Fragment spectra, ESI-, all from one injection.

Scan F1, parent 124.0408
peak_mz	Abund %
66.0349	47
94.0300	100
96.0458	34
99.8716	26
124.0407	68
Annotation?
Ion C6H6NO2-, likely [M-H]- of C6H7NO2; structure open. Likely class: Organooxygen compounds. Retention 5.2 min. Energy setting: 40.
Peaks:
m/z 66.0349 C4H4N- loss of C2H2O2
m/z 94.0300 C5H4NO- loss of CH2O
m/z 96.0458 C5H6NO- loss of CO
m/z 124.0407 precursor
Possible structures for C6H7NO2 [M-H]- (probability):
24% 5-(hydroxymethyl)-1H-pyrrole-2-carbaldehyde, O=Cc1ccc(CO)[nH]1
13% 4-(hydroxymethyl)-1H-pyrrole-2-carbaldehyde, O=Cc1cc(CO)c[nH]1
9% 3-(hydroxymethyl)-1H-pyrrole-2-carbaldehyde, O=Cc1[nH]ccc1CO
54% other

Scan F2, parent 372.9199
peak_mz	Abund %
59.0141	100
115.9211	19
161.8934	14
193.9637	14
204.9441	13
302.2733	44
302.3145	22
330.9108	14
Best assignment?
No confident match or formula. Retention 5.4 min. Energy setting: 40.

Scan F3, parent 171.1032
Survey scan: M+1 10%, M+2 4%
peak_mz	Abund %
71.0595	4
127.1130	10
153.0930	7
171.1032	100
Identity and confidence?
Ion formula C9H15O3-; adduct and structure open. Retention 5.5 min. Energy setting: 40.
Peaks:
m/z 127.1130 C8H15O- loss of CO2
m/z 153.0930 C9H13O2- loss of H2O
m/z 171.1032 precursor

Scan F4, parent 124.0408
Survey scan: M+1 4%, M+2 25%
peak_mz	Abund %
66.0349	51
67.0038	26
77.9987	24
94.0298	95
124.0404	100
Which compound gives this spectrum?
Ion C6H6NO2-, likely [M-H]- of C6H7NO2; structure open. Retention 5.6 min. Energy setting: 40.
Peaks:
m/z 66.0349 C4H4N- loss of C2H2O2
m/z 77.9987 C4NO- loss of C2H6O
m/z 94.0298 C5H4NO- loss of CH2O
m/z 124.0404 precursor
Possible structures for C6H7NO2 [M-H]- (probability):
12% 5-(hydroxymethyl)-1H-pyrrole-2-carbaldehyde, O=Cc1ccc(CO)[nH]1
4% 3-Hydroxypyridine-2-methanol, OCc1ncccc1O
84% other

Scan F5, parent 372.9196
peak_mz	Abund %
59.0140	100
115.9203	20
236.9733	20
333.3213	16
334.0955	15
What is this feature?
Not annotated. Retention 5.7 min. Energy setting: 40.

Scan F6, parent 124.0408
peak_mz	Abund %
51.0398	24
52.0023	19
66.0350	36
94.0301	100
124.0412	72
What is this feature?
Ion C6H6NO2-, likely [M-H]- of C6H7NO2; structure open. Retention 5.9 min. Energy setting: 40.
Peaks:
m/z 66.0350 C4H4N- loss of C2H2O2
m/z 94.0301 C5H4NO- loss of CH2O
m/z 124.0412 precursor
Possible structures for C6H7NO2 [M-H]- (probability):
6% 5-(hydroxymethyl)-1H-pyrrole-2-carbaldehyde, O=Cc1ccc(CO)[nH]1
5% 4-(hydroxymethyl)-1H-pyrrole-2-carbaldehyde, O=Cc1cc(CO)c[nH]1
89% other

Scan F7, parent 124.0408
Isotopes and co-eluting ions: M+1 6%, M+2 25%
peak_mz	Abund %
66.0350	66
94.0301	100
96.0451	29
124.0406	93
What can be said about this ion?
Ion C6H6NO2-, likely [M-H]- of C6H7NO2; structure open. Likely class: Organooxygen compounds. Retention 7.1 min. Energy setting: 40.
Peaks:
m/z 66.0350 C4H4N- loss of C2H2O2
m/z 94.0301 C5H4NO- loss of CH2O
m/z 96.0451 C5H6NO- loss of CO
m/z 124.0406 precursor
Possible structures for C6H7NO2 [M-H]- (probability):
24% 5-(hydroxymethyl)-1H-pyrrole-2-carbaldehyde, O=Cc1ccc(CO)[nH]1
13% 4-(hydroxymethyl)-1H-pyrrole-2-carbaldehyde, O=Cc1cc(CO)c[nH]1
9% 3-(hydroxymethyl)-1H-pyrrole-2-carbaldehyde, O=Cc1[nH]ccc1CO
54% other

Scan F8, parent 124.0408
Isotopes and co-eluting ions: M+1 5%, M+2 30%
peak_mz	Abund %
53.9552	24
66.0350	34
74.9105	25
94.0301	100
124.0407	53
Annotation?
Ion C6H6NO2-, likely [M-H]- of C6H7NO2; structure open. Retention 7.8 min. Energy setting: 40.
Peaks:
m/z 66.0350 C4H4N- loss of C2H2O2
m/z 94.0301 C5H4NO- loss of CH2O
m/z 124.0407 precursor
Possible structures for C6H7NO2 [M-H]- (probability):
12% 5-(hydroxymethyl)-1H-pyrrole-2-carbaldehyde, O=Cc1ccc(CO)[nH]1
4% 3-Hydroxypyridine-2-methanol, OCc1ncccc1O
84% other

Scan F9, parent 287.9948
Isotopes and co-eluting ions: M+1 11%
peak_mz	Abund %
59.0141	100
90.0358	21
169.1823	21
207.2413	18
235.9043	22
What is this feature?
No annotation. Retention 8.0 min. Energy setting: 40.

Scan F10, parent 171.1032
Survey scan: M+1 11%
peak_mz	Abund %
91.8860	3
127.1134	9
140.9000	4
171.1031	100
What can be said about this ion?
Ion formula C9H15O3-; adduct and structure open. Retention 8.6 min. Energy setting: 40.
Peaks:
m/z 127.1134 C8H15O- loss of CO2
m/z 171.1031 precursor

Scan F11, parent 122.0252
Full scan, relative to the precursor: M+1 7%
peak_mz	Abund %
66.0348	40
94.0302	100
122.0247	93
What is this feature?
Ion C6H4NO2-, likely [M-H]- of C6H5NO2; structure open. Retention 8.8 min. Energy setting: 40.
Peaks:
m/z 66.0348 C4H4N- loss of C2O2
m/z 94.0302 C5H4NO- loss of CO
m/z 122.0247 precursor
Possible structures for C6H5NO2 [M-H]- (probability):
8% 1H-pyrrole-2,5-dicarbaldehyde, O=Cc1ccc(C=O)[nH]1
5% 1H-pyrrole-2,4-dicarbaldehyde, O=Cc1c[nH]c(C=O)c1
87% other

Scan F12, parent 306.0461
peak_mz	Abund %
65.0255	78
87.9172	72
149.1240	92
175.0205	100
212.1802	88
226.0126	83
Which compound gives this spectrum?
Unknown. Retention 8.9 min. Energy setting: 40.

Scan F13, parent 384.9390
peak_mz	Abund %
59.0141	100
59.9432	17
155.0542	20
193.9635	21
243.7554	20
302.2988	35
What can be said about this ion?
Unknown. Retention 9.0 min. Energy setting: 40.

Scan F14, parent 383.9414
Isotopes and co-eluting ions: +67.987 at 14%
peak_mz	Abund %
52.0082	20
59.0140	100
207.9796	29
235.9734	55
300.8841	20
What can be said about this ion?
Unknown. Retention 9.0 min. Energy setting: 40.

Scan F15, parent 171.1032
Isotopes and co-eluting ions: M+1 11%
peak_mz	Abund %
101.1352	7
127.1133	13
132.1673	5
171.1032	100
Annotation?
Ion formula C9H15O3-; adduct and structure open. Retention 9.2 min. Energy setting: 40.
Peaks:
m/z 127.1133 C8H15O- loss of CO2
m/z 171.1032 precursor

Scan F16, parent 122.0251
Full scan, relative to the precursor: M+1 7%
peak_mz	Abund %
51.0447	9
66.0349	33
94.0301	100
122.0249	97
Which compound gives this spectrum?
Ion C6H4NO2-, likely [M-H]- of C6H5NO2; structure open. Retention 9.5 min. Energy setting: 40.
Peaks:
m/z 66.0349 C4H4N- loss of C2O2
m/z 94.0301 C5H4NO- loss of CO
m/z 122.0249 precursor
Possible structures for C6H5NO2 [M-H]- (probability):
7% 3-Hydroxyisonicotinaldehyde, O=Cc1ccncc1O
5% 2-methylpyridine-3,4-dione, CC1=NC=CC(=O)C1=O
5% 4-oxo-1H-pyridine-2-carbaldehyde, O=Cc1cc(=O)cc[nH]1
83% other

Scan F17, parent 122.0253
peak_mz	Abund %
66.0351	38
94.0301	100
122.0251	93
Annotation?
Ion C6H4NO2-, likely [M-H]- of C6H5NO2; structure open. Retention 9.7 min. Energy setting: 40.
Peaks:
m/z 66.0351 C4H4N- loss of C2O2
m/z 94.0301 C5H4NO- loss of CO
m/z 122.0251 precursor
Possible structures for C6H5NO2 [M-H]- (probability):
8% 1H-pyrrole-2,5-dicarbaldehyde, O=Cc1ccc(C=O)[nH]1
5% 1H-pyrrole-2,4-dicarbaldehyde, O=Cc1c[nH]c(C=O)c1
87% other

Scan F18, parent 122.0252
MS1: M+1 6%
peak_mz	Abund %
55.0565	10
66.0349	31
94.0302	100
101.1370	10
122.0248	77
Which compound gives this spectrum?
Ion C6H4NO2-, likely [M-H]- of C6H5NO2; structure open. Retention 10.2 min. Energy setting: 40.
Peaks:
m/z 66.0349 C4H4N- loss of C2O2
m/z 94.0302 C5H4NO- loss of CO
m/z 122.0248 precursor
Possible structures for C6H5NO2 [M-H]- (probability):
11% 3-Hydroxyisonicotinaldehyde, O=Cc1ccncc1O
5% 4-oxo-1H-pyridine-2-carbaldehyde, O=Cc1cc(=O)cc[nH]1
3% 1-ethenylpyrrole-2,3-dione, C=CN1C=CC(=O)C1=O
81% other

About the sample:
Species: Mus musculus
MS platform: Thermo Q Exactive HF hybrid Orbitrap
Strain: C57 (wild-type control for Shank3b)
Material: anterior cingulate cortex
Genotype: wild type
This injection: treatment: WT; chromatography: Reversed phase; Thermo Hypersil GOLD aQ (100 x 2.1mm,1.9um); sample source: Anterior Cingulate Cortex
Study: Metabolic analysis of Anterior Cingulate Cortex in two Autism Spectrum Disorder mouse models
